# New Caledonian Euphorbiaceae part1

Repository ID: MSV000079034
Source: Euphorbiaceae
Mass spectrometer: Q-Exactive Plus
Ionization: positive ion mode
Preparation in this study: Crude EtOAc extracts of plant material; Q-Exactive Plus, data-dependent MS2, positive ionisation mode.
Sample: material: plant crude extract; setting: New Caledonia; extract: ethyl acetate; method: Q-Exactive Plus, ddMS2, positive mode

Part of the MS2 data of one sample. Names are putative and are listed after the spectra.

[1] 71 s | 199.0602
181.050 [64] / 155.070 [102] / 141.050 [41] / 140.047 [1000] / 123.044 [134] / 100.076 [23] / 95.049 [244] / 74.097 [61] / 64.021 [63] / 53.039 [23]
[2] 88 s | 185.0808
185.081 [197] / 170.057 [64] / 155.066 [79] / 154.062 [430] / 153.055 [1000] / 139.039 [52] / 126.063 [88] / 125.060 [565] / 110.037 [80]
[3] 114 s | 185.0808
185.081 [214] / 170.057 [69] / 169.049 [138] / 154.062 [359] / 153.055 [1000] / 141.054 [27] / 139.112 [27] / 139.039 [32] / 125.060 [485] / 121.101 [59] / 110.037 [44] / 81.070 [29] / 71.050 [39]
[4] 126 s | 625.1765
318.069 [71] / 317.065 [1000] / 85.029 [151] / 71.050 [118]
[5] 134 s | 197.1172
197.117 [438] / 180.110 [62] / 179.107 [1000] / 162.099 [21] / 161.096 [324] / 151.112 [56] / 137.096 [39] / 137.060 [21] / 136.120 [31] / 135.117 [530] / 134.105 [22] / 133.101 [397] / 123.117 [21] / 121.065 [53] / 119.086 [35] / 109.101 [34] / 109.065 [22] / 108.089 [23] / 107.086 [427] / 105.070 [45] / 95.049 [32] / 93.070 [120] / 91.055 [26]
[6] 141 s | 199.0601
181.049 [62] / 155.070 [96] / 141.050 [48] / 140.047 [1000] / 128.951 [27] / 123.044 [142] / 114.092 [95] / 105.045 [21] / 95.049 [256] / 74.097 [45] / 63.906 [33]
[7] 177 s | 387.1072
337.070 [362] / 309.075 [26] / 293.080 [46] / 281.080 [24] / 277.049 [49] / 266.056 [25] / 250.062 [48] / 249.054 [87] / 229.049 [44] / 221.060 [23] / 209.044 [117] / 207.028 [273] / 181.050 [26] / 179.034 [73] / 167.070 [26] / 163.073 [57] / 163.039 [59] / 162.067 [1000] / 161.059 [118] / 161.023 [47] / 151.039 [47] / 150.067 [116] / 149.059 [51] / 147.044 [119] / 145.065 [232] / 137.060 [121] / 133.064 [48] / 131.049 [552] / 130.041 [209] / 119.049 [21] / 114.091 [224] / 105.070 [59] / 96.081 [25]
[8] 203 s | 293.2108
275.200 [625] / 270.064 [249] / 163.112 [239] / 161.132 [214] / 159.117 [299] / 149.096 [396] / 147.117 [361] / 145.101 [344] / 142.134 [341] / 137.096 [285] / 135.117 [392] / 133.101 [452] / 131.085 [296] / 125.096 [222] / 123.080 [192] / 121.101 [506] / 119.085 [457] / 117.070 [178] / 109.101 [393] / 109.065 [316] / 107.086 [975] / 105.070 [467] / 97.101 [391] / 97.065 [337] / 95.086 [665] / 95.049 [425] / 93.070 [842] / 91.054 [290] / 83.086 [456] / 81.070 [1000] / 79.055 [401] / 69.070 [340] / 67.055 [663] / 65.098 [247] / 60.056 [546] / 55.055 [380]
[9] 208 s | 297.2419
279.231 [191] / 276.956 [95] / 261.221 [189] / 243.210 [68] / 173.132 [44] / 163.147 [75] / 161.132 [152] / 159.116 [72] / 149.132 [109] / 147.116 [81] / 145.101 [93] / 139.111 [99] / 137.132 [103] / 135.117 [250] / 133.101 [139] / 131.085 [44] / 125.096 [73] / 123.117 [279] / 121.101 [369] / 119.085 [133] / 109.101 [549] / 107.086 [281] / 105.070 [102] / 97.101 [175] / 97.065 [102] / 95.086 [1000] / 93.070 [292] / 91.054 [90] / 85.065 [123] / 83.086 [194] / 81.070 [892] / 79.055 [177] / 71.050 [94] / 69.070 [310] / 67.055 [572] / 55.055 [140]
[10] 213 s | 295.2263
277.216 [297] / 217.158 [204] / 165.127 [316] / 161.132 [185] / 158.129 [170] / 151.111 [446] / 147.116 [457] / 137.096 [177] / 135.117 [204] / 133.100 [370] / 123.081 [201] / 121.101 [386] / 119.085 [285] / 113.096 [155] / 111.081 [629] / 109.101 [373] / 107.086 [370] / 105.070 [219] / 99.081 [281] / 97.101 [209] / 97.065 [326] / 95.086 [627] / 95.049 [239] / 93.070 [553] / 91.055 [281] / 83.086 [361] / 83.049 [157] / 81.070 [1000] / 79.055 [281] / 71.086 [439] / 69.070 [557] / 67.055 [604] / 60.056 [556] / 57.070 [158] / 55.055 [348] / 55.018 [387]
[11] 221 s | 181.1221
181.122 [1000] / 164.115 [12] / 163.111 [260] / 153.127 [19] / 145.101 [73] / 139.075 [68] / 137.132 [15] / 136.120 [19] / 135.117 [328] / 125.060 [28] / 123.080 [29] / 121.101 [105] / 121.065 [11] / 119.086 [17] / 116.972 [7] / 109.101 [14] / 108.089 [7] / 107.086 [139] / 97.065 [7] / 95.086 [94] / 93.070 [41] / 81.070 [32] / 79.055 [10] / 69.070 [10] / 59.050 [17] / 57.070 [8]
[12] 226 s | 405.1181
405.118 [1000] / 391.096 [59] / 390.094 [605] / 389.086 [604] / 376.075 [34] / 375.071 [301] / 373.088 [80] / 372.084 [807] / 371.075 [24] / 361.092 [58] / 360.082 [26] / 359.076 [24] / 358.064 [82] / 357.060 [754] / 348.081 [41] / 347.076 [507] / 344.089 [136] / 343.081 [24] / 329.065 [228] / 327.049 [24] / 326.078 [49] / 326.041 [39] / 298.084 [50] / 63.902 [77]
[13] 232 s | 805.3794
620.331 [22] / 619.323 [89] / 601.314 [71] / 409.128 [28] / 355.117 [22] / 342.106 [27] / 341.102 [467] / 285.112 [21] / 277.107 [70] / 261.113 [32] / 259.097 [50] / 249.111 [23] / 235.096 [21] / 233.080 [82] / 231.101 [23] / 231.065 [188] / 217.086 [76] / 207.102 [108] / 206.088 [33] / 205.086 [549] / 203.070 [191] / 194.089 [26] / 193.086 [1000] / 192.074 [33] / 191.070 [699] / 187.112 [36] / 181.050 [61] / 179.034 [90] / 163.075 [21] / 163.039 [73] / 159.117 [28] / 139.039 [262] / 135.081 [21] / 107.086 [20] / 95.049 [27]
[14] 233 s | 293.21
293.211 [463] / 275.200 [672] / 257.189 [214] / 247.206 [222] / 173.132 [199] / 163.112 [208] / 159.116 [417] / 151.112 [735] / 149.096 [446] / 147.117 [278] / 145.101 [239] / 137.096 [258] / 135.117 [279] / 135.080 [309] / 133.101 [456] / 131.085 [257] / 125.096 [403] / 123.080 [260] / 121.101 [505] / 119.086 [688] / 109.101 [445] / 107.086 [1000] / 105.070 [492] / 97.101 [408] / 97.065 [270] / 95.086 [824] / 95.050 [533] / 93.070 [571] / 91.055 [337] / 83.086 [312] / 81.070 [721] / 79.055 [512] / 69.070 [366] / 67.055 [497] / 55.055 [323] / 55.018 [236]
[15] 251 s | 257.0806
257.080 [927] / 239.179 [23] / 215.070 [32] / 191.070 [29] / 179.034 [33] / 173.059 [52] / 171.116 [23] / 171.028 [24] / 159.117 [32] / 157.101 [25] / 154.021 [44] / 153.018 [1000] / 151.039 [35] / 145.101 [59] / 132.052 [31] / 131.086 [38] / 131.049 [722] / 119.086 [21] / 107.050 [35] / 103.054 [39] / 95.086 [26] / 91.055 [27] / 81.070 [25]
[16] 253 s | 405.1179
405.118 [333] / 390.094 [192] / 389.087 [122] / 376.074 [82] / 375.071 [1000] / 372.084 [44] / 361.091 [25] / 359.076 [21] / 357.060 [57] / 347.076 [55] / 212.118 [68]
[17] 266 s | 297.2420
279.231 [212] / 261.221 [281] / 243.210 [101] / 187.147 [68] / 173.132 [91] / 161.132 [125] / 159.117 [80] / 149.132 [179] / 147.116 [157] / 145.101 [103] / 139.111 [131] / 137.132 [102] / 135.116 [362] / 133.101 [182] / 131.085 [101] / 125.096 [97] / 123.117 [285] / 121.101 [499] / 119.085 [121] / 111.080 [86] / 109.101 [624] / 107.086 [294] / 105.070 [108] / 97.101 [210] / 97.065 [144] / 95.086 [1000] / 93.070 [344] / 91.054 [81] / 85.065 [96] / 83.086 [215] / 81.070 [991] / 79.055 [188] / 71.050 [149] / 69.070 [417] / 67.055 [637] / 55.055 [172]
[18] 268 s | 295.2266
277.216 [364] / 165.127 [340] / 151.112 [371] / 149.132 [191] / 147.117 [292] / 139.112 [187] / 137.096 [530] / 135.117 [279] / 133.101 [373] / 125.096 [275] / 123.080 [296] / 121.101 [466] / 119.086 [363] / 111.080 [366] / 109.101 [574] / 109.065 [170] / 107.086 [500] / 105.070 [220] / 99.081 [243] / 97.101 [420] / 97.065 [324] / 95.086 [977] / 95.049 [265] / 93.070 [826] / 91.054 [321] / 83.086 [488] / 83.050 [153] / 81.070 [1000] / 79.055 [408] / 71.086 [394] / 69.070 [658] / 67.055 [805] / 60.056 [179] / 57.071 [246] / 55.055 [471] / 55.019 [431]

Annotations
1 (199.0602): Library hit: Syringic acid; C9H10O5; [M+H]+; COc1cc(C(=O)O)cc(OC)c1O. Belongs to Benzenoids / Benzene and substituted derivatives.
Fragment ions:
181.050 C9H9O4+ loss of H2O
155.070 C8H11O3+ loss of CO2
140.047 C7H8O3+•
123.044 C7H7O2+ loss of C2H4O3
95.049 C6H7O+
53.039 C4H5+
2 (185.0808): [M+H]+ of 3,4,5-Trimethoxyphenol (C9H12O4); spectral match. O(C)c1cc(O)cc(OC)c1OC. (Benzenoids > Phenols).
Fragment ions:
185.081 C9H13O4+ precursor
154.062 C8H10O3+•
153.055 C8H9O3+ loss of CH4O
139.039 C7H7O3+ loss of C2H6O
125.060 C7H9O2+ loss of C2H4O2
3 (185.0808): Putatively 3,4,5-Trimethoxyphenol (C9H12O4, [M+H]+): COc1cc(O)cc(OC)c1OC. Compound class: Benzenoids > Phenols.
Fragment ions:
185.081 C9H13O4+ precursor
154.062 C8H10O3+•
153.055 C8H9O3+ loss of CH4O
139.039 C7H7O3+ loss of C2H6O
125.060 C7H9O2+ loss of C2H4O2
4 (625.1765): C28H32O16, seen as [M+H]+. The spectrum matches isorhamnetin-3-O-rutinoside, COc1cc(-c2oc3cc(O)cc(O)c3c(=O)c2OC2OC(COC3OC(C)C(O)C(O)C3O)C(O)C(O)C2O)ccc1O (MSI level 2). The spectrum does not separate it from Isorhamnetin 3-O-neohesperidoside (COc1cc(-c2oc3cc(O)cc(O)c3c(=O)c2OC2OC(CO)C(O)C(O)C2OC2OC(C)C(O)C(O)C2O)ccc1O). Compound class: Phenylpropanoids and polyketides > Flavonoids.
Fragment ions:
317.065 C16H13O7+
85.029 C4H5O2+
71.050 C4H7O+
5 (197.1172): Loliolide, C11H16O3, [M+H]+, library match (level 2). SMILES CC1(C)CC(O)CC2(C)OC(=O)C=C12. Belongs to Organoheterocyclic compounds / Benzofurans.
Fragment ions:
197.117 C11H17O3+ precursor
179.107 C11H15O2+ loss of H2O
161.096 C11H13O+ loss of 2 H2O
151.112 C10H15O+ loss of CH2O2
137.096 C9H13O+ loss of C2H4O2
137.060 C8H9O2+ loss of C3H8O
121.065 C8H9O+ loss of C3H8O2
119.086 C9H11+ loss of C2H6O3
109.101 C8H13+ loss of C3H4O3
109.065 C7H9O+ loss of C4H8O2
107.086 C8H11+ loss of C3H6O3
105.070 C8H9+ loss of C3H8O3
95.049 C6H7O+
93.070 C7H9+
91.055 C7H7+
6 (199.0601): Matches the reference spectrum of Syringic acid. Formula C9H10O5, ion [M+H]+, structure COc1cc(C(=O)O)cc(OC)c1O. (Benzenoids > Benzene and substituted derivatives).
Fragment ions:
181.049 C9H9O4+ loss of H2O
155.070 C8H11O3+ loss of CO2
140.047 C7H8O3+•
123.044 C7H7O2+ loss of C2H4O3
95.049 C6H7O+
7 (387.1072): [M+H]+, C20H18O8, COc1cc(C2Oc3c(OC)cc4ccc(=O)oc4c3OC2CO)ccc1O, Cleomiscosin A [level 2]. Class: Lignans, neolignans and related compounds > Coumarinolignans.
Fragment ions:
337.070 C19H13O6+ loss of CH6O2
309.075 C18H13O5+ loss of C2H6O3
277.049 C17H9O4+
249.054 C16H9O3+
229.049 C13H9O4+
221.060 C15H9O2+
209.044 C10H9O5+
207.028 C10H7O5+
179.034 C9H7O4+
163.039 C9H7O3+
162.067 C10H10O2+•
161.059 C10H9O2+
161.023 C9H5O3+
151.039 C8H7O3+
150.067 C9H10O2+•
149.059 C9H9O2+
147.044 C9H7O2+
145.065 C10H9O+
137.060 C8H9O2+
133.064 C9H9O+
131.049 C9H7O+
130.041 C9H6O+•
119.049 C8H7O+
105.070 C8H9+
8 (293.2108): [M+H-2H2O]+ of FA 18:2;O3, C18H32O5; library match, given at the level the spectrum supports. Compound class: fatty acid.
Fragment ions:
275.200 C18H27O2+ loss of H2O
163.112 C11H15O+
161.132 C12H17+
159.117 C12H15+
149.096 C10H13O+
147.117 C11H15+
145.101 C11H13+
137.096 C9H13O+
131.085 C10H11+
125.096 C8H13O+
123.080 C8H11O+
119.085 C9H11+
117.070 C9H9+
109.101 C8H13+
109.065 C7H9O+
107.086 C8H11+
105.070 C8H9+
97.101 C7H13+
97.065 C6H9O+
95.086 C7H11+
95.049 C6H7O+
93.070 C7H9+
91.054 C7H7+
83.086 C6H11+
81.070 C6H9+
79.055 C6H7+
69.070 C5H9+
67.055 C5H7+
55.055 C4H7+
9 (297.2419): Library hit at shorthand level: FA 18:2;O | C18H32O3 | [M+H]+. Belongs to fatty acid.
Fragment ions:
279.231 C18H31O2+ loss of H2O
261.221 C18H29O+ loss of 2 H2O
243.210 C18H27+ loss of 3 H2O
163.147 C12H19+
161.132 C12H17+
159.116 C12H15+
149.132 C11H17+
147.116 C11H15+
145.101 C11H13+
139.111 C9H15O+
137.132 C10H17+
131.085 C10H11+
125.096 C8H13O+
119.085 C9H11+
109.101 C8H13+
107.086 C8H11+
105.070 C8H9+
97.101 C7H13+
97.065 C6H9O+
95.086 C7H11+
93.070 C7H9+
91.054 C7H7+
85.065 C5H9O+
83.086 C6H11+
81.070 C6H9+
79.055 C6H7+
71.050 C4H7O+
69.070 C5H9+
67.055 C5H7+
55.055 C4H7+
10 (295.2263): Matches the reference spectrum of FA 18:3;O: C18H30O3, ion [M+H]+. Class: fatty acid.
Fragment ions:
277.216 C18H29O2+ loss of H2O
165.127 C11H17O+
161.132 C12H17+
151.111 C10H15O+
147.116 C11H15+
137.096 C9H13O+
123.081 C8H11O+
119.085 C9H11+
113.096 C7H13O+
109.101 C8H13+
107.086 C8H11+
105.070 C8H9+
99.081 C6H11O+
97.101 C7H13+
97.065 C6H9O+
95.086 C7H11+
95.049 C6H7O+
93.070 C7H9+
91.055 C7H7+
83.086 C6H11+
83.049 C5H7O+
81.070 C6H9+
79.055 C6H7+
71.086 C5H11+
69.070 C5H9+
67.055 C5H7+
57.070 C4H9+
55.055 C4H7+
11 (181.1221): Dihydroactinidiolide, C11H16O2, [M+H]+, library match (level 2). SMILES CC1(C)CCCC2(C)OC(=O)C=C12. Compound class: Benzofurans.
Fragment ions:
181.122 C11H17O2+ precursor
163.111 C11H15O+ loss of H2O
153.127 C10H17O+ loss of CO
145.101 C11H13+ loss of 2 H2O
139.075 C8H11O2+ loss of C3H6
137.132 C10H17+ loss of CO2
125.060 C7H9O2+ loss of C4H8
123.080 C8H11O+ loss of C3H6O
121.065 C8H9O+ loss of C3H8O
119.086 C9H11+ loss of C2H6O2
109.101 C8H13+ loss of C3H4O2
107.086 C8H11+ loss of C3H6O2
97.065 C6H9O+ loss of C5H8O
95.086 C7H11+ loss of C4H6O2
93.070 C7H9+ loss of C4H8O2
81.070 C6H9+
79.055 C6H7+
69.070 C5H9+
59.050 C3H7O+
57.070 C4H9+
12 (405.1181): Level 3: C20H20O9 | [M+H]+ | 5,7-dihydroxy-3,6-dimethoxy-2-(3,4,5-trimethoxyphenyl)-4H-chromen-4-one or isomer | COc1cc(-c2oc3cc(O)c(OC)c(O)c3c(=O)c2OC)cc(OC)c1OC. Class: Phenylpropanoids and polyketides / Flavonoids.
Fragment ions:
405.118 C20H21O9+ precursor
390.094 C19H18O9+•
389.086 C19H17O9+ loss of CH4
375.071 C18H15O9+ loss of C2H6
372.084 C19H16O8+•
371.075 C19H15O8+ loss of CH6O
361.092 C18H17O8+ loss of C2H4O
359.076 C18H15O8+ loss of C2H6O
357.060 C18H13O8+ loss of C2H8O
347.076 C17H15O8+ loss of C3H6O
329.065 C17H13O7+ loss of C3H8O2
13 (805.3794): No annotation.
14 (293.2100): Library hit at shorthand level: FA 18:3;O2 | C18H30O4 | [M+H-H2O]+. Compound class: fatty acid.
Fragment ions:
293.211 C18H29O3+ precursor
275.200 C18H27O2+ loss of H2O
257.189 C18H25O+ loss of 2 H2O
247.206 C17H27O+ loss of CH2O2
173.132 C13H17+
163.112 C11H15O+
159.116 C12H15+
151.112 C10H15O+
149.096 C10H13O+
147.117 C11H15+
145.101 C11H13+
137.096 C9H13O+
135.080 C9H11O+
131.085 C10H11+
125.096 C8H13O+
123.080 C8H11O+
119.086 C9H11+
109.101 C8H13+
107.086 C8H11+
105.070 C8H9+
97.101 C7H13+
97.065 C6H9O+
95.086 C7H11+
95.050 C6H7O+
93.070 C7H9+
91.055 C7H7+
83.086 C6H11+
81.070 C6H9+
79.055 C6H7+
69.070 C5H9+
67.055 C5H7+
55.055 C4H7+
55.018 C3H3O+
15 (257.0806): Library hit: Pinocembrin; C15H12O4; [M+H]+; O=C1CC(c2ccccc2)Oc2cc(O)cc(O)c21. (Flavonoids).
Fragment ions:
257.080 C15H13O4+ precursor
215.070 C13H11O3+ loss of C2H2O
191.070 C11H11O3+ loss of C4H2O
179.034 C9H7O4+ loss of C6H6
173.059 C11H9O2+ loss of C4H4O2
153.018 C7H5O4+
151.039 C8H7O3+
131.049 C9H7O+
107.050 C7H7O+
103.054 C8H7+
16 (405.1179): [M+H]+ of C20H20O9. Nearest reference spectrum 5,7-dihydroxy-3,6-dimethoxy-2-(3,4,5-trimethoxyphenyl)-4H-chromen-4-one, COc1cc(-c2oc3cc(O)c(OC)c(O)c3c(=O)c2OC)cc(OC)c1OC; the fit is partial, so an isomer is as likely. Belongs to Phenylpropanoids and polyketides / Flavonoids.
Fragment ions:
405.118 C20H21O9+ precursor
390.094 C19H18O9+•
389.087 C19H17O9+ loss of CH4
375.071 C18H15O9+ loss of C2H6
361.091 C18H17O8+ loss of C2H4O
359.076 C18H15O8+ loss of C2H6O
357.060 C18H13O8+ loss of C2H8O
347.076 C17H15O8+ loss of C3H6O
17 (297.2420): C18H32O3, seen as [M+H]+: FA 18:2;O. Compound class: fatty acid.
Fragment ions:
279.231 C18H31O2+ loss of H2O
261.221 C18H29O+ loss of 2 H2O
243.210 C18H27+ loss of 3 H2O
161.132 C12H17+
159.117 C12H15+
149.132 C11H17+
147.116 C11H15+
145.101 C11H13+
139.111 C9H15O+
137.132 C10H17+
131.085 C10H11+
125.096 C8H13O+
119.085 C9H11+
111.080 C7H11O+
109.101 C8H13+
107.086 C8H11+
105.070 C8H9+
97.101 C7H13+
97.065 C6H9O+
95.086 C7H11+
93.070 C7H9+
91.054 C7H7+
85.065 C5H9O+
83.086 C6H11+
81.070 C6H9+
79.055 C6H7+
71.050 C4H7O+
69.070 C5H9+
67.055 C5H7+
55.055 C4H7+
18 (295.2266): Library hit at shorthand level: FA 18:3;O | C18H30O3 | [M+H]+. (fatty acid).
Fragment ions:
277.216 C18H29O2+ loss of H2O
165.127 C11H17O+
151.112 C10H15O+
149.132 C11H17+
147.117 C11H15+
137.096 C9H13O+
125.096 C8H13O+
123.080 C8H11O+
119.086 C9H11+
109.101 C8H13+
107.086 C8H11+
105.070 C8H9+
99.081 C6H11O+
97.101 C7H13+
97.065 C6H9O+
95.086 C7H11+
95.049 C6H7O+
93.070 C7H9+
91.054 C7H7+
83.086 C6H11+
83.050 C5H7O+
81.070 C6H9+
79.055 C6H7+
71.086 C5H11+
69.070 C5H9+
67.055 C5H7+
57.071 C4H9+
55.055 C4H7+
